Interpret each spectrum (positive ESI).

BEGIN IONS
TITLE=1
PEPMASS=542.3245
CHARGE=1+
86.0971 7
104.1058 32 C5H14NO+
105.1106 5
125.0008 7
166.0643 3 C12H8N+
184.0723 55 C5H15NO4P+
185.0763 7
392.7654 3
491.8503 2
498.4916 8
507.4970 13
510.0064 4
524.3078 5
542.3254 100 precursor
END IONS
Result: Fragments are those of a lysophosphatidylcholine. Mass fits LPC 20:5, C28H48NO7P, as [M+H]+. Double-bond position and branching are not determined. RT 6.6 min.

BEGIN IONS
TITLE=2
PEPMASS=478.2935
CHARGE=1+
82.0460 9
105.0710 7
107.0844 10 C8H11+
123.1149 14
263.2356 9 C18H31O+
309.0750 13
320.9361 9
337.2751 100
338.2763 23
347.1819 7
347.9518 10
348.2913 8
380.9456 7
459.7179 8
END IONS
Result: lysophosphatidylethanolamine; LPE 18:2; C23H44NO7P; [M+H]+. The chain is known only by its carbons and double bonds. RT 6.8 min.

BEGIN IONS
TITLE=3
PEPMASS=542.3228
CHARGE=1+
104.1057 28 C5H14NO+
184.0731 80 C5H15NO4P+
186.9242 6
217.0884 6
238.0527 6
249.9004 6
258.1152 6
395.4780 8
436.3983 6
489.4838 6
498.4935 18
507.4948 18
540.2946 6
542.3244 100 precursor
END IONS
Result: LPC 20:5, C28H48NO7P, [M+H]+; lysophosphatidylcholine by its class-specific fragments. RT 6.6 min.

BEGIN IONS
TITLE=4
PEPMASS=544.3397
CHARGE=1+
86.0971 2
104.1071 3
124.9995 6 C2H6O4P+
184.0727 100 C5H15NO4P+
185.0749 7
186.0783 3
498.4953 8
507.5002 8
542.3224 2
544.3420 53 precursor
END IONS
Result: lysophosphatidylcholine; LPC 20:4; C28H50NO7P; [M+H]+. RT 6.9 min.

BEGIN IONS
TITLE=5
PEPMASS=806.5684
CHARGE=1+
104.1068 15 C5H14NO+
106.0504 9 C3H8NO3+
125.0007 15
130.0648 6 C9H8N+
184.0738 100
185.0763 9
231.1078 6
330.6823 7
355.1631 9
547.0566 7
795.2674 9
801.9197 12
804.1909 7
806.5735 25 precursor
END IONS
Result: Level 3: PC 38:6 | C46H80NO8P | [M+H]+. Only the total of carbons and double bonds is known. RT 6.8 min.

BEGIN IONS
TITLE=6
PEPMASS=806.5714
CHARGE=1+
86.0968 13 C5H12N+
104.1090 8
124.9977 14
128.1068 5 C7H14NO+
136.0775 6
172.0780 6
184.0742 100 C12H10NO+
185.0744 10
415.1657 6
476.2960 6
492.8278 5
603.6498 6
689.0603 5
704.8306 5
END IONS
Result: [M+H]+ of PC 38:6, C46H80NO8P (rule-based lipid annotation). Only the total of carbons and double bonds is known. RT 6.8 min.

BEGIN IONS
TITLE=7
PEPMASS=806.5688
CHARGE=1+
101.0702 9
104.1095 11
129.1016 11
160.0778 9
174.1315 8
184.0712 100
185.0753 23
201.0867 8
354.2847 9
389.8366 11
421.4369 8 C29H57O+
705.6755 14
789.6395 11
806.5696 45 precursor
END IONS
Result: Lipid: PC 38:6 (C46H80NO8P, [M+H]+). RT 6.8 min.

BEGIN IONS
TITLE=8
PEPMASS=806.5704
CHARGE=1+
129.0666 10
184.0721 100 C5H15NO4P+
198.1201 9
240.1343 9 C9H23NO4P+
353.1972 11 C22H27NO3+•
401.0518 9
429.1471 9
448.1779 9
466.1837 9
517.2368 10
527.0327 10
549.4952 8
616.9369 10
676.0234 10
END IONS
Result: phosphatidylcholine; PC 38:6; C46H80NO8P; [M+H]+. Only the total of carbons and double bonds is known. RT 6.6 min.

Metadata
Mass spectrometer: maXis 4G
Run type: blank
Study: Nobel twin study blood plasma
